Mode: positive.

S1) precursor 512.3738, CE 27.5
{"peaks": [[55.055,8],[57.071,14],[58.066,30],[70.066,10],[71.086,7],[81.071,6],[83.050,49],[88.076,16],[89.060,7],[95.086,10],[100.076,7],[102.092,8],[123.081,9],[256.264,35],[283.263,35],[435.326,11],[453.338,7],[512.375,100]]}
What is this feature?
Ion formula C32H50NO4+; adduct and structure open.
Annotated peaks: 512.375: C32H50NO4+ (precursor); 453.338: C30H45O3+ (C2H5NO lost); 435.326: C30H43O2+ (C2H7NO2 lost); 283.263: C18H35O2+; 256.264: C16H34NO+; 123.081: C8H11O+; 95.086: C7H11+; 83.050: C5H7O+; 81.071: C6H9+; 71.086: C5H11+; 57.071: C4H9+; 55.055: C4H7+

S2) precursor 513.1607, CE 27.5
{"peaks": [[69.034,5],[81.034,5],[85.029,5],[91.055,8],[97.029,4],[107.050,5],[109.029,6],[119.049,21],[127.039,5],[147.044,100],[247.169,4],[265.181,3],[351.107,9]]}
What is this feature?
Ion formula C23H29O13+; adduct and structure open.
Annotated peaks: 247.169: C16H23O2+; 147.044: C9H7O2+; 127.039: C6H7O3+; 119.049: C8H7O+; 109.029: C6H5O2+; 107.050: C7H7O+; 97.029: C5H5O2+; 91.055: C7H7+; 85.029: C4H5O2+; 81.034: C5H5O+; 69.034: C4H5O+

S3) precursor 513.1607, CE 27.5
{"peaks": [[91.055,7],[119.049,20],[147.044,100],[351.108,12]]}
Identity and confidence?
Ion formula C23H29O13+; adduct and structure open.
Annotated peaks: 351.108: C17H19O8+ (C6H10O5 lost); 147.044: C9H7O2+; 119.049: C8H7O+; 91.055: C7H7+

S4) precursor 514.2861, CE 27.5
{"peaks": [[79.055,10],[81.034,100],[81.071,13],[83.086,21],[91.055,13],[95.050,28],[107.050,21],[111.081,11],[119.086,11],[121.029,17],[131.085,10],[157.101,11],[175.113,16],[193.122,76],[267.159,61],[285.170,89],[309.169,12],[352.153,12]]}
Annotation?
C22H44NO12+; most likely C22H40O12 as [M+NH4]+. No structure assigned.
Annotated peaks: 267.159: C15H23O4+; 193.122: C12H17O2+; 175.113: C12H15O+; 157.101: C12H13+; 131.085: C10H11+; 121.029: C7H5O2+; 119.086: C9H11+; 111.081: C7H11O+; 107.050: C7H7O+; 95.050: C6H7O+; 91.055: C7H7+; 83.086: C6H11+; 81.071: C6H9+; 81.034: C5H5O+; 79.055: C6H7+

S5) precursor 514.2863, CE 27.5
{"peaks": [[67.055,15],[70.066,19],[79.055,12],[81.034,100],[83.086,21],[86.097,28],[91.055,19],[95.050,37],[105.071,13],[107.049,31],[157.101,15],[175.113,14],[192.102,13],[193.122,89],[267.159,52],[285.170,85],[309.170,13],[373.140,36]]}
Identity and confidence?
Ion formula C22H44NO12+; adduct and structure open.
Annotated peaks: 267.159: C15H23O4+; 193.122: C12H17O2+; 192.102: C11H14NO2+; 175.113: C12H15O+; 157.101: C12H13+; 107.049: C7H7O+; 105.071: C8H9+; 95.050: C6H7O+; 91.055: C7H7+; 83.086: C6H11+; 81.034: C5H5O+; 79.055: C6H7+; 67.055: C5H7+

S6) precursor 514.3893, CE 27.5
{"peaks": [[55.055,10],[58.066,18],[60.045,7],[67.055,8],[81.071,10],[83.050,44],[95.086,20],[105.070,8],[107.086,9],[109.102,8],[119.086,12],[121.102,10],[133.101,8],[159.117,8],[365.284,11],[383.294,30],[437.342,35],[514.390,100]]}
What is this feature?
Ion formula C32H52NO4+; adduct and structure open.
Annotated peaks: 514.390: C32H52NO4+ (precursor); 437.342: C30H45O2+ (C2H7NO2 lost); 159.117: C12H15+; 133.101: C10H13+; 121.102: C9H13+; 119.086: C9H11+; 109.102: C8H13+; 107.086: C8H11+; 105.070: C8H9+; 95.086: C7H11+; 83.050: C5H7O+; 81.071: C6H9+; 67.055: C5H7+; 60.045: C2H6NO+; 58.066: C3H8N+; 55.055: C4H7+

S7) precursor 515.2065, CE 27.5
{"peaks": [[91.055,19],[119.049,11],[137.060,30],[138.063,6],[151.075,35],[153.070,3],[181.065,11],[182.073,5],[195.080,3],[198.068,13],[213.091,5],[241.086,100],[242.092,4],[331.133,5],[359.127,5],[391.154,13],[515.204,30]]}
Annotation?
C31H31O7+; most likely C31H30O7 as [M+H]+. No structure assigned.
Annotated peaks: 515.204: C31H31O7+ (precursor); 391.154: C24H23O5+ (C7H8O2 lost); 331.133: C22H19O3+ (C9H12O4 lost); 241.086: C15H13O3+; 213.091: C14H13O2+; 198.068: C13H10O2+•; 181.065: C13H9O+; 151.075: C9H11O2+; 137.060: C8H9O2+; 119.049: C8H7O+; 91.055: C7H7+

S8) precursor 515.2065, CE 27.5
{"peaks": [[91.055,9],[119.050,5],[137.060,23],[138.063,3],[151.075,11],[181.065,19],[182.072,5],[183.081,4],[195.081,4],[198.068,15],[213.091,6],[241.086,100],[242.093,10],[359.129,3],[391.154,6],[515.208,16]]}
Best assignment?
C31H31O7+; most likely C31H30O7 as [M+H]+. No structure assigned.
Annotated peaks: 515.208: C31H31O7+ (precursor); 391.154: C24H23O5+ (C7H8O2 lost); 241.086: C15H13O3+; 213.091: C14H13O2+; 198.068: C13H10O2+•; 181.065: C13H9O+; 151.075: C9H11O2+; 137.060: C8H9O2+; 119.050: C8H7O+; 91.055: C7H7+

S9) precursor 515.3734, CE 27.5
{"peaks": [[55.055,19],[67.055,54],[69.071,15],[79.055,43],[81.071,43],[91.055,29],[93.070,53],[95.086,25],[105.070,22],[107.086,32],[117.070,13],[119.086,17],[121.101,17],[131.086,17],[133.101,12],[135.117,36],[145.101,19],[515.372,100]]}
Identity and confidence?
Ion formula C32H51O5+; adduct and structure open.
Annotated peaks: 515.372: C32H51O5+ (precursor); 145.101: C11H13+; 135.117: C10H15+; 133.101: C10H13+; 131.086: C10H11+; 121.101: C9H13+; 119.086: C9H11+; 117.070: C9H9+; 107.086: C8H11+; 105.070: C8H9+; 95.086: C7H11+; 93.070: C7H9+; 91.055: C7H7+; 81.071: C6H9+; 79.055: C6H7+; 69.071: C5H9+; 67.055: C5H7+; 55.055: C4H7+

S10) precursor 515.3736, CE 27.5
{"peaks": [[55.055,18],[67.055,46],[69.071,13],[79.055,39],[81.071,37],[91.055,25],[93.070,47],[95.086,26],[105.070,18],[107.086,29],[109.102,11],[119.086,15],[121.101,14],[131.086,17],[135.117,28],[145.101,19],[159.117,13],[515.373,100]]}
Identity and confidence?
Ion formula C32H51O5+; adduct and structure open.
Annotated peaks: 515.373: C32H51O5+ (precursor); 159.117: C12H15+; 145.101: C11H13+; 135.117: C10H15+; 131.086: C10H11+; 121.101: C9H13+; 119.086: C9H11+; 109.102: C8H13+; 107.086: C8H11+; 105.070: C8H9+; 95.086: C7H11+; 93.070: C7H9+; 91.055: C7H7+; 81.071: C6H9+; 79.055: C6H7+; 69.071: C5H9+; 67.055: C5H7+; 55.055: C4H7+

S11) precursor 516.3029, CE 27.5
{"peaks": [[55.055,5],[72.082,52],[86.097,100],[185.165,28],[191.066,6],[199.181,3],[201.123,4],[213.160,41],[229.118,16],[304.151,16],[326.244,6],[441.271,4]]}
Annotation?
C23H42N5O8+; most likely C23H41N5O8 as [M+H]+. No structure assigned.
Annotated peaks: 326.244: C17H32N3O3+ (C6H10N2O5 lost); 304.151: C12H22N3O6+; 229.118: C10H17N2O4+; 213.160: C11H21N2O2+; 191.066: C6H11N2O5+; 185.165: C10H21N2O+; 86.097: C5H12N+; 72.082: C4H10N+; 55.055: C4H7+

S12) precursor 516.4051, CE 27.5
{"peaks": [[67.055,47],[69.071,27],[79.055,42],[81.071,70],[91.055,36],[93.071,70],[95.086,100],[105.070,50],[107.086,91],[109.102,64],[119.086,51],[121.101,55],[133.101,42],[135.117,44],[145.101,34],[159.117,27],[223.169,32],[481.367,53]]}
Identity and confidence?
Level 3: related to the [M+NH4]+ ion of Zizyberanalic acid, C=C(C)C1CCC2(C(=O)O)CCC3(C)C(CCC4C5(C)C(C=O)C(O)C(C)(C)C5CCC43C)C12, with +C2H4 (+28.0313 Da). (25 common, 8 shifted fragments) So [M+NH4]+ of C32H50O4. The link is tentative.
Annotated peaks: 159.117: C12H15+; 145.101: C11H13+; 135.117: C10H15+; 133.101: C10H13+; 121.101: C9H13+; 119.086: C9H11+; 109.102: C8H13+; 107.086: C8H11+; 105.070: C8H9+; 95.086: C7H11+; 93.071: C7H9+; 91.055: C7H7+; 81.071: C6H9+; 79.055: C6H7+; 69.071: C5H9+; 67.055: C5H7+

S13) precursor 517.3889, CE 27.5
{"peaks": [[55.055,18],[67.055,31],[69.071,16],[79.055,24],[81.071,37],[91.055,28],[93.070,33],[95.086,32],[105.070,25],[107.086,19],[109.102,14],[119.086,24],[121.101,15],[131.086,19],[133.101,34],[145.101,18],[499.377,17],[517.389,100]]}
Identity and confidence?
Ion formula C32H53O5+; adduct and structure open.
Annotated peaks: 517.389: C32H53O5+ (precursor); 145.101: C11H13+; 133.101: C10H13+; 131.086: C10H11+; 121.101: C9H13+; 119.086: C9H11+; 109.102: C8H13+; 107.086: C8H11+; 105.070: C8H9+; 95.086: C7H11+; 93.070: C7H9+; 91.055: C7H7+; 81.071: C6H9+; 79.055: C6H7+; 69.071: C5H9+; 67.055: C5H7+; 55.055: C4H7+

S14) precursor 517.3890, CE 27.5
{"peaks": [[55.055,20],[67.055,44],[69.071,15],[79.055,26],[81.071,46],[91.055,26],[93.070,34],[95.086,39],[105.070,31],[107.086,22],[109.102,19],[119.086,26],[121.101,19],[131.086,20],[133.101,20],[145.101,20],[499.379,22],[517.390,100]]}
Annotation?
Ion formula C32H53O5+; adduct and structure open.
Annotated peaks: 517.390: C32H53O5+ (precursor); 499.379: C32H51O4+ (H2O lost); 145.101: C11H13+; 133.101: C10H13+; 131.086: C10H11+; 121.101: C9H13+; 119.086: C9H11+; 109.102: C8H13+; 107.086: C8H11+; 105.070: C8H9+; 95.086: C7H11+; 93.070: C7H9+; 91.055: C7H7+; 81.071: C6H9+; 79.055: C6H7+; 69.071: C5H9+; 67.055: C5H7+; 55.055: C4H7+

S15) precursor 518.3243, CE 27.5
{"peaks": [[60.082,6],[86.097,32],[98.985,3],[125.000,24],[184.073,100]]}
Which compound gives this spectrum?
Lipid: LPC 18:3 (C26H48NO7P, [M+H]+).
Annotated peaks: 184.073: C5H15NO4P+; 125.000: C2H6O4P+; 86.097: C5H12N+; 60.082: C3H10N+

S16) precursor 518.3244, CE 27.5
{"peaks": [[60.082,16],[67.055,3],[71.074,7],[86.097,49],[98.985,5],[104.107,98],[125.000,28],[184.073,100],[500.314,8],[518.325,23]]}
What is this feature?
[M+H]+ of LPC 18:3, C26H48NO7P (rule-based lipid annotation). Double-bond position and branching are not determined.
Annotated peaks: 518.325: C26H49NO7P+ (precursor); 500.314: C26H47NO6P+ (H2O lost); 184.073: C5H15NO4P+; 125.000: C2H6O4P+; 104.107: C5H14NO+; 98.985: H4O4P+; 86.097: C5H12N+; 60.082: C3H10N+

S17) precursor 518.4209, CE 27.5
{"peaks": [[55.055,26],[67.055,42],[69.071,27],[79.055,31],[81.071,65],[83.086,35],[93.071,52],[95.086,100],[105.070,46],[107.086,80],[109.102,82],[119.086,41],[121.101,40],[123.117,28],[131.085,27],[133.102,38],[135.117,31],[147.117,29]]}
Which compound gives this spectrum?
C32H56NO4+; most likely C32H52O4 as [M+NH4]+. No structure assigned.
Annotated peaks: 147.117: C11H15+; 135.117: C10H15+; 133.102: C10H13+; 131.085: C10H11+; 123.117: C9H15+; 121.101: C9H13+; 119.086: C9H11+; 109.102: C8H13+; 107.086: C8H11+; 105.070: C8H9+; 95.086: C7H11+; 93.071: C7H9+; 83.086: C6H11+; 81.071: C6H9+; 79.055: C6H7+; 69.071: C5H9+; 67.055: C5H7+; 55.055: C4H7+

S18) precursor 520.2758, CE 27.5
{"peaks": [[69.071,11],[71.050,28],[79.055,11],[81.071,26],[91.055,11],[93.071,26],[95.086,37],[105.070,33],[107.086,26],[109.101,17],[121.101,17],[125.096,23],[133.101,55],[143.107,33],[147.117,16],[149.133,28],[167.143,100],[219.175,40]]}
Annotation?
C24H42NO11+; most likely C24H38O11 as [M+NH4]+. No structure assigned.
Annotated peaks: 219.175: C15H23O+; 167.143: C11H19O+; 149.133: C11H17+; 147.117: C11H15+; 143.107: C8H15O2+; 133.101: C10H13+; 125.096: C8H13O+; 121.101: C9H13+; 109.101: C8H13+; 107.086: C8H11+; 105.070: C8H9+; 95.086: C7H11+; 93.071: C7H9+; 91.055: C7H7+; 81.071: C6H9+; 79.055: C6H7+; 71.050: C4H7O+; 69.071: C5H9+

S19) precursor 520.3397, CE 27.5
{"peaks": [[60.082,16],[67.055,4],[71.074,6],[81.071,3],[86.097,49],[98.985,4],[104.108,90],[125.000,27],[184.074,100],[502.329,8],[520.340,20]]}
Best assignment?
Lipid: LPC 18:2 (C26H50NO7P, [M+H]+).
Annotated peaks: 520.340: C26H51NO7P+ (precursor); 502.329: C26H49NO6P+ (H2O lost); 184.074: C5H15NO4P+; 125.000: C2H6O4P+; 104.108: C5H14NO+; 86.097: C5H12N+; 60.082: C3H10N+

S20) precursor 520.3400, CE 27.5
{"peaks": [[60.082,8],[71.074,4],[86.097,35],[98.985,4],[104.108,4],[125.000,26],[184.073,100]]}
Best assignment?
Lipid: LPC 18:2 (C26H50NO7P, [M+H]+). The chain is known only by its carbons and double bonds.
Annotated peaks: 184.073: C5H15NO4P+; 125.000: C2H6O4P+; 98.985: H4O4P+; 86.097: C5H12N+; 60.082: C3H10N+

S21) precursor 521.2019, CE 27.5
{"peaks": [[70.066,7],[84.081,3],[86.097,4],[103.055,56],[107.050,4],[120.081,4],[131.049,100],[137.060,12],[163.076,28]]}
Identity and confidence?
Ion formula C26H33O11+; adduct and structure open.
Annotated peaks: 163.076: C10H11O2+; 137.060: C8H9O2+; 131.049: C9H7O+; 107.050: C7H7O+; 103.055: C8H7+

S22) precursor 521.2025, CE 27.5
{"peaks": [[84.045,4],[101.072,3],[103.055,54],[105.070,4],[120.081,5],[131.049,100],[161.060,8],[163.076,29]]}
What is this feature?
Ion formula C26H33O11+; adduct and structure open.
Annotated peaks: 163.076: C10H11O2+; 161.060: C10H9O2+; 131.049: C9H7O+; 105.070: C8H9+; 103.055: C8H7+

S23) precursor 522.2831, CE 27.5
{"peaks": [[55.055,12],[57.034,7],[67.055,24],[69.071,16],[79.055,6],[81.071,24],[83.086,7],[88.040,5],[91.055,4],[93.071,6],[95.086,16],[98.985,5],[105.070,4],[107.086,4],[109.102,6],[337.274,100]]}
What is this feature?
Ion formula C24H45NO9P+; adduct and structure open.
Annotated peaks: 337.274: C21H37O3+ (C3H8NO6P lost); 109.102: C8H13+; 98.985: H4O4P+; 95.086: C7H11+; 93.071: C7H9+; 88.040: C3H6NO2+; 83.086: C6H11+; 81.071: C6H9+; 79.055: C6H7+; 69.071: C5H9+; 67.055: C5H7+; 57.034: C3H5O+; 55.055: C4H7+

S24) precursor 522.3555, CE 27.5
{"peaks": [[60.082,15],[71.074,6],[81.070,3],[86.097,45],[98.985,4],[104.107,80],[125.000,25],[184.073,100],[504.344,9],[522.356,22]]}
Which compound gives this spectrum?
Lipid: LPC 18:1 (C26H52NO7P, [M+H]+). The chain is known only by its carbons and double bonds.
Annotated peaks: 522.356: C26H53NO7P+ (precursor); 184.073: C5H15NO4P+; 125.000: C2H6O4P+; 104.107: C5H14NO+; 86.097: C5H12N+; 60.082: C3H10N+

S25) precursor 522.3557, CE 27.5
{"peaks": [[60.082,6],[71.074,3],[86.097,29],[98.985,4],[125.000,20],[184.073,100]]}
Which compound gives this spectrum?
Lipid: LPC 18:1 (C26H52NO7P, [M+H]+).
Annotated peaks: 184.073: C5H15NO4P+; 125.000: C2H6O4P+; 86.097: C5H12N+; 60.082: C3H10N+

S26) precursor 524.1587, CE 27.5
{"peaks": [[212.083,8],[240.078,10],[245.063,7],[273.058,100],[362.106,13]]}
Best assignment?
No confident match or formula.

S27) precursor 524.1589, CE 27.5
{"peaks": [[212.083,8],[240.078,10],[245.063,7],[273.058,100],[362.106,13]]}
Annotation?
No annotation.

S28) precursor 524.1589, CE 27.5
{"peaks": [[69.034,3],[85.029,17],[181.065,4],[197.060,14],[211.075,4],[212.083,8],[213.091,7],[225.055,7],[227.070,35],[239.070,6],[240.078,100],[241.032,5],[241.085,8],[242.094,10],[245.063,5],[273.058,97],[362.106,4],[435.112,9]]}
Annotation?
Unassigned.

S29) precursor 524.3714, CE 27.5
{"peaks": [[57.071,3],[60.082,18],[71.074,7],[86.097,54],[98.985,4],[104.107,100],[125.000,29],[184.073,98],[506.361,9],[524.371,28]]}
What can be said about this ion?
lysophosphatidylcholine; LPC 18:0; C26H54NO7P; [M+H]+. The spectrum gives chain length, not branching or attachment site.
Annotated peaks: 524.371: C26H55NO7P+ (precursor); 506.361: C26H53NO6P+ (H2O lost); 184.073: C5H15NO4P+; 125.000: C2H6O4P+; 104.107: C5H14NO+; 86.097: C5H12N+; 60.082: C3H10N+

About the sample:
Species named by the depositors: Bletilla striata
MS platform: Q Exactive
Dataset: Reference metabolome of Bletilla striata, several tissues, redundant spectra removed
